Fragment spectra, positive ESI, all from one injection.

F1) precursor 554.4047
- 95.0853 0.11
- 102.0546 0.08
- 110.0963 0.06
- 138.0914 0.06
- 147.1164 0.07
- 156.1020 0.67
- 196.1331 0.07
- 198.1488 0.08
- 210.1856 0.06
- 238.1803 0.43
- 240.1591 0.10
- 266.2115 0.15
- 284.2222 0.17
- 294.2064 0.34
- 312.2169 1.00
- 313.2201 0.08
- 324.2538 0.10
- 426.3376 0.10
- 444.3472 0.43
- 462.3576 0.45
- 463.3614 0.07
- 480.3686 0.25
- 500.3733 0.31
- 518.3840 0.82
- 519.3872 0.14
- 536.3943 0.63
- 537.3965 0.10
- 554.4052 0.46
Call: Fragments: 536.3943 C31H54NO6+, 518.3840 C31H52NO5+, 312.2169 C17H30NO4+, 156.1020 C8H14NO2+. Composition C31H56NO7+; not identified further. Confidence 0.91. Eluted at 12.4 min.

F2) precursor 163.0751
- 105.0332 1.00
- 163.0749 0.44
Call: Ion C10H11O2+, likely [M+H]+ of C10H10O2; structure open. Confidence 0.97. Eluted at 11.6 min.
Structure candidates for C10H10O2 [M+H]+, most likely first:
  Allyl benzoate, C=CCOC(=O)c1ccccc1 34%
  1-hexa-1,3,5-triynoxybutan-2-ol, C#CC#CC#COCC(O)CC 15%
  Benzoylacetone, CC(=O)CC(=O)c1ccccc1 15%
  not listed 36%

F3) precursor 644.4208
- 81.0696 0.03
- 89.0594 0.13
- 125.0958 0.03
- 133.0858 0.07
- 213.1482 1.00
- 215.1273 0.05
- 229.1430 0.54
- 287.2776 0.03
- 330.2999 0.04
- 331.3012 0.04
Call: Main product ions: 229.1430 C12H21O4+, 215.1273 C11H19O4+, 213.1482 C12H21O3+, 133.0858 C6H13O3+, 89.0594 C4H9O2+. Ion C30H62NO13+, likely [M+NH4]+ of C30H58O13; structure open. Confidence 0.91. Eluted at 13.3 min.

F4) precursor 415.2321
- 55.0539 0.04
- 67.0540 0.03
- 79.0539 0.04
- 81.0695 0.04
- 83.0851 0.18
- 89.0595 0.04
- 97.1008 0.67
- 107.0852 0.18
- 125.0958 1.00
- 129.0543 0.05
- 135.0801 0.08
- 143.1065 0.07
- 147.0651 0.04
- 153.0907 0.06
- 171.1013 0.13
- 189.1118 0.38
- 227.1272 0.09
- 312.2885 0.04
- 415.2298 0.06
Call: Fragment formulas: 125.0958 C8H13O+, 97.1008 C7H13+. Composition C21H35O8+; not identified further. Confidence 0.94. Eluted at 13.2 min.

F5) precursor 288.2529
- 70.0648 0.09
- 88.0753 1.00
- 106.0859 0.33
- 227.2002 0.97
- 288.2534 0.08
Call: Main product ions: 227.2002 C14H27O2+, 88.0753 C4H10NO+. C16H33NO3, seen as [M+H]+. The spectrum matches Lauryl diethanolamide, CCCCCCCCCCCC(=O)N(CCO)CCO (MSI level 2). Chain isomers are possible. Eluted at 13.0 min.

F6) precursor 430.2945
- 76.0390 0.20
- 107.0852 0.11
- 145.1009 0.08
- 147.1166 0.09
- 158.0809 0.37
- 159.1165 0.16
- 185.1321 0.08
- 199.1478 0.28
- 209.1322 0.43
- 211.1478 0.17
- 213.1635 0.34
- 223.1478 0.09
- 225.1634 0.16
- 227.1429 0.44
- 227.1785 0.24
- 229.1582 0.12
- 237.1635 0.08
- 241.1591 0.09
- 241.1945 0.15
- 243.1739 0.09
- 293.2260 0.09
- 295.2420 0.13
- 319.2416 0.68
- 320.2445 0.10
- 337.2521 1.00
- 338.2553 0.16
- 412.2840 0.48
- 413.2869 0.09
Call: Fragments: 412.2840 C26H38NO3+, 337.2521 C24H33O+, 319.2416 C24H31+, 227.1429 C16H19O+. C26H43NO6, seen as [M+H-2H2O]+. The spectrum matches glycocholic acid, CC(CCC(=O)NCC(=O)O)C1CCC2C3C(O)CC4CC(O)CCC4(C)C3CC(O)C12C (MSI level 2). Eluted at 12.9 min.

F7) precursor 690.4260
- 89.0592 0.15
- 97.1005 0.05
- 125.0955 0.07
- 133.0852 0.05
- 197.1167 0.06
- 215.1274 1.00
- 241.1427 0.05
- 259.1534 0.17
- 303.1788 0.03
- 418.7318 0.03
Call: Main product ions: 259.1534 C13H23O5+, 215.1274 C11H19O4+, 197.1167 C11H17O3+, 133.0852 C6H13O3+, 125.0955 C8H13O+, 89.0592 C4H9O2+. Ion C31H64NO15+, likely [M+NH4]+ of C31H60O15; structure open. Confidence 0.96. Eluted at 11.4 min.
Structure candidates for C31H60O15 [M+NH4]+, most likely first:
  O=C(O)CCCCCCCC(=O)OCCOCCOCCOCCOCCOCCOCCOCCOCCOCCOCCO (in silico) 20%
  not listed 80%

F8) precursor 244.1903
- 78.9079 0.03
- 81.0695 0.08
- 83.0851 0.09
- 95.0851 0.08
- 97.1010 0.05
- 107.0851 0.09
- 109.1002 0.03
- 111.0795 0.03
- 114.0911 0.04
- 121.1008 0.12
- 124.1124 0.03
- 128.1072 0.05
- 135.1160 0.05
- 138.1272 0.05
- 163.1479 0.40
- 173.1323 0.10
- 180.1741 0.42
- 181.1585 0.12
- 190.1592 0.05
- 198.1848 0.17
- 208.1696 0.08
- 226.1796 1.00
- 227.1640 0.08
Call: Assigned ions: 226.1796 C13H24NO2+, 180.1741 C12H22N+, 163.1479 C12H19+. Ion C13H26NO3+, likely [M+H]+ of C13H25NO3; structure open. Confidence 0.97. Eluted at 11.8 min.
Structure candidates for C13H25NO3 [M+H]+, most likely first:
  13-amino-13-oxotridecanoic acid, NC(=O)CCCCCCCCCCCC(=O)O (in silico) 21%
  not listed 79%

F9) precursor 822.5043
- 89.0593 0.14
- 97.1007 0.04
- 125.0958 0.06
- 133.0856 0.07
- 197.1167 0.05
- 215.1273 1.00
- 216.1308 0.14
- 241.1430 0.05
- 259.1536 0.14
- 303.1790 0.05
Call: Main product ions: 259.1536 C13H23O5+, 215.1273 C11H19O4+, 197.1167 C11H17O3+, 133.0856 C6H13O3+, 125.0958 C8H13O+, 89.0593 C4H9O2+. Ion C37H76NO18+, likely [M+NH4]+ of C37H72O18; structure open. Confidence 0.94. Eluted at 11.9 min.
Structure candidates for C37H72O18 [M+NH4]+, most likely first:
  O=C(O)CCCCCCCC(=O)OCCOCCOCCOCCOCCOCCOCCOCCOCCOCCOCCOCCOCCOCCO (in silico) 17%
  not listed 83%

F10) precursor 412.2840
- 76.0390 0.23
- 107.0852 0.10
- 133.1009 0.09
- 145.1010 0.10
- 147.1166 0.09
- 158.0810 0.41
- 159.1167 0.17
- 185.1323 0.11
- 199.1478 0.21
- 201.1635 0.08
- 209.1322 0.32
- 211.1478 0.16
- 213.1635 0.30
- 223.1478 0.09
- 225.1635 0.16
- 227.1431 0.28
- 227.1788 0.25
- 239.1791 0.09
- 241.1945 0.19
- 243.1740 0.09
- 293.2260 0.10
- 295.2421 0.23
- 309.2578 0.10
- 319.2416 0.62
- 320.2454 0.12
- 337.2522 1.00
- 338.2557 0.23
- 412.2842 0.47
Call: Fragment formulas: 337.2522 C24H33O+, 319.2416 C24H31+, 158.0810 C7H12NO3+. Composition C26H38NO3+; not identified further. Confidence 0.99. Eluted at 12.9 min.

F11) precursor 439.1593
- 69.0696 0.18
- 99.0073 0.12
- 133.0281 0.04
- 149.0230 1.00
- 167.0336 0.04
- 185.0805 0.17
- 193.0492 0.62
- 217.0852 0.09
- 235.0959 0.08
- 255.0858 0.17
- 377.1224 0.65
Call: Main product ions: 377.1224 C19H21O8+, 255.0858 C12H15O6+, 193.0492 C10H9O4+, 185.0805 C9H13O4+, 149.0230 C8H5O3+, 69.0696 C5H9+. Composition C21H27O10+; not identified further. Confidence 0.97. Eluted at 13.1 min.

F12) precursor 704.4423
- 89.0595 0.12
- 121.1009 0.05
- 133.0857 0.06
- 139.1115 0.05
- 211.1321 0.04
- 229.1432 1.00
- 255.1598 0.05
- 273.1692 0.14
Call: Peaks explained: 273.1692 C14H25O5+, 229.1432 C12H21O4+. Ion C32H66NO15+, likely [M+NH4]+ of C32H62O15; structure open. Confidence 0.93. Eluted at 12.4 min.
Structure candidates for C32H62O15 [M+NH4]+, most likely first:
  O=C(O)CCCCCCCCC(=O)OCCOCCOCCOCCOCCOCCOCCOCCOCCOCCOCCO (in silico) 12%
  O=C(CCCCCCCCC(=O)OCCOCCOCCOCCOCCOCCO)OCCOCCOCCOCCOCCO (in silico) 4%
  not listed 84%

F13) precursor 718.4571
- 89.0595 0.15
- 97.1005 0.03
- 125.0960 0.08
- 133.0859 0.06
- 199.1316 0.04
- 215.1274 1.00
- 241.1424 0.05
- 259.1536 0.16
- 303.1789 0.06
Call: Fragments: 259.1536 C13H23O5+, 215.1274 C11H19O4+, 125.0960 C8H13O+, 89.0595 C4H9O2+. Ion C33H68NO15+, likely [M+NH4]+ of C33H64O15; structure open. Confidence 0.91. Eluted at 11.5 min.

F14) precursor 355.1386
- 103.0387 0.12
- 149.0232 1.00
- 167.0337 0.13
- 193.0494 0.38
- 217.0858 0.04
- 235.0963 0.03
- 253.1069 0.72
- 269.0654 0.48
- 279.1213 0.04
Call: Main product ions: 269.0654 C12H13O7+, 253.1069 C13H17O5+, 149.0232 C8H5O3+. Ion C17H23O8+, likely [M+H]+ of C17H22O8; structure open. Likely class: Benzene and substituted derivatives. Confidence 0.89. Eluted at 11.2 min.

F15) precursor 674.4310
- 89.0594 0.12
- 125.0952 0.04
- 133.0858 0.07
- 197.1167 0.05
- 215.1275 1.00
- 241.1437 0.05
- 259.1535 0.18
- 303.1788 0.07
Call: Fragments: 303.1788 C15H27O6+, 259.1535 C13H23O5+, 241.1437 C13H21O4+, 215.1275 C11H19O4+, 133.0858 C6H13O3+, 89.0594 C4H9O2+. Ion C31H64NO14+, likely [M+NH4]+ of C31H60O14; structure open. Confidence 0.94. Eluted at 11.3 min.

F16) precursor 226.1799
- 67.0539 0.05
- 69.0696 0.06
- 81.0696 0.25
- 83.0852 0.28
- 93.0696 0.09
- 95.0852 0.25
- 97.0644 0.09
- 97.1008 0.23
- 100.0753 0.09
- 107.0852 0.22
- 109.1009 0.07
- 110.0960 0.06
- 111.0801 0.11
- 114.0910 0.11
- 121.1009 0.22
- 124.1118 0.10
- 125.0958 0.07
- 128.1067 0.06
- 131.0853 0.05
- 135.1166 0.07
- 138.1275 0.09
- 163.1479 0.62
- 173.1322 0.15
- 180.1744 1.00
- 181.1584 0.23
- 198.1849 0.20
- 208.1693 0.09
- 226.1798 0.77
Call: Fragment formulas: 180.1744 C12H22N+, 163.1479 C12H19+. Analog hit: Brassylic acid | O=C(O)CCCCCCCCCCCC(=O)O | [M+H-H2O]+ | delta -0.9840 | +HN -O. That gives C13H24NO2+. The link is tentative. Eluted at 11.8 min.

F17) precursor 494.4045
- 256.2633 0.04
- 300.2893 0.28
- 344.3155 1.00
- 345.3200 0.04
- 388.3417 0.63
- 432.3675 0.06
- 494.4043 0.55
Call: Fragments: 432.3675 C24H50NO5+, 388.3417 C22H46NO4+, 344.3155 C20H42NO3+, 300.2893 C18H38NO2+, 256.2633 C16H34NO+. Composition C26H56NO7+; not identified further. Confidence 0.97. Eluted at 13.0 min.

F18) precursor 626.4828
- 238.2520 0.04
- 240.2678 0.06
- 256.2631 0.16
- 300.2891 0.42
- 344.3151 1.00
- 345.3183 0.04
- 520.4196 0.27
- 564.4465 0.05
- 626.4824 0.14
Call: Fragments: 344.3151 C20H42NO3+, 300.2891 C18H38NO2+. Ion formula probably C32H68NO10+. Confidence 0.61. Eluted at 13.3 min.

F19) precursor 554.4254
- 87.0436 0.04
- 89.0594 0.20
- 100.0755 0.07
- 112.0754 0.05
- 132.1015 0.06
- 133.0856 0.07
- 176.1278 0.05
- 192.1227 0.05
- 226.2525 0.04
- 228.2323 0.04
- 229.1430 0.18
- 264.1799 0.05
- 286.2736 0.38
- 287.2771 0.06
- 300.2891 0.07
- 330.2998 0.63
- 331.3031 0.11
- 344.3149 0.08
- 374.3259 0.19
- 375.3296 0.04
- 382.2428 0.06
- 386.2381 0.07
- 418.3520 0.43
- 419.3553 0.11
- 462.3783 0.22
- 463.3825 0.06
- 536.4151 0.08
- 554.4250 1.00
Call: Main product ions: 462.3783 C25H52NO6+, 418.3520 C23H48NO5+, 374.3259 C21H44NO4+, 330.2998 C19H40NO3+, 286.2736 C17H36NO2+, 89.0594 C4H9O2+. Ion formula probably C28H60NO9+. Confidence 0.63. Eluted at 13.2 min.

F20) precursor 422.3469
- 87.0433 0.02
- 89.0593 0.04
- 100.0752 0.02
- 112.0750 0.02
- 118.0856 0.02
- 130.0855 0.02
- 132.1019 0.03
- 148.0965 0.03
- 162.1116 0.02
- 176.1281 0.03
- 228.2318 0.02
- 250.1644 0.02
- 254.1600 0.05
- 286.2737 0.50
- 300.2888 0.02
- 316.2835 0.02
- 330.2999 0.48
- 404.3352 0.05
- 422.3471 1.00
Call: Fragments: 404.3352 C22H46NO5+, 330.2999 C19H40NO3+, 286.2737 C17H36NO2+, 254.1600 C10H24NO6+, 148.0965 C6H14NO3+, 132.1019 C6H14NO2+. Composition C22H48NO6+; not identified further. Confidence 0.97. Eluted at 12.8 min.

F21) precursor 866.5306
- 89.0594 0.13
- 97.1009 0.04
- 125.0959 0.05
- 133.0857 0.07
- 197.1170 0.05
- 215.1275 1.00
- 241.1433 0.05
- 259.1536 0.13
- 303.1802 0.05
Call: Main product ions: 259.1536 C13H23O5+, 241.1433 C13H21O4+, 215.1275 C11H19O4+, 197.1170 C11H17O3+, 133.0857 C6H13O3+, 89.0594 C4H9O2+. Ion C39H80NO19+, likely [M+NH4]+ of C39H76O19; structure open. Confidence 0.96. Eluted at 12.0 min.
Structure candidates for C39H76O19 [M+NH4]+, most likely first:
  O=C(O)CCCCCCCC(=O)OCCOCCOCCOCCOCCOCCOCCOCCOCCOCCOCCOCCOCCOCCOCCO (in silico) 20%
  not listed 80%

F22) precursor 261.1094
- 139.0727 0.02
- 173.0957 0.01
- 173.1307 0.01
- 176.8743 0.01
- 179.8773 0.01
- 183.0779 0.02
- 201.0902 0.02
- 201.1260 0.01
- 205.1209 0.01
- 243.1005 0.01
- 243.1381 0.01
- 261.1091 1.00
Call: Fragment formulas: 201.0902 C13H13O2+, 183.0779 C11H12NaO+, 139.0727 C6H12NaO2+. Composition C13H18NaO4+; not identified further. Confidence 0.91. Eluted at 11.6 min.

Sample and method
Source given for the study: environmental samples
Instrument: Q Exactive
Preparation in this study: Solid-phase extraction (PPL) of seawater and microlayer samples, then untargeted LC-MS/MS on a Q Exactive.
Material: sea surface microlayer
Extract: solid-phase extraction (PPL)
Setting: seaspray mesocosm
Title: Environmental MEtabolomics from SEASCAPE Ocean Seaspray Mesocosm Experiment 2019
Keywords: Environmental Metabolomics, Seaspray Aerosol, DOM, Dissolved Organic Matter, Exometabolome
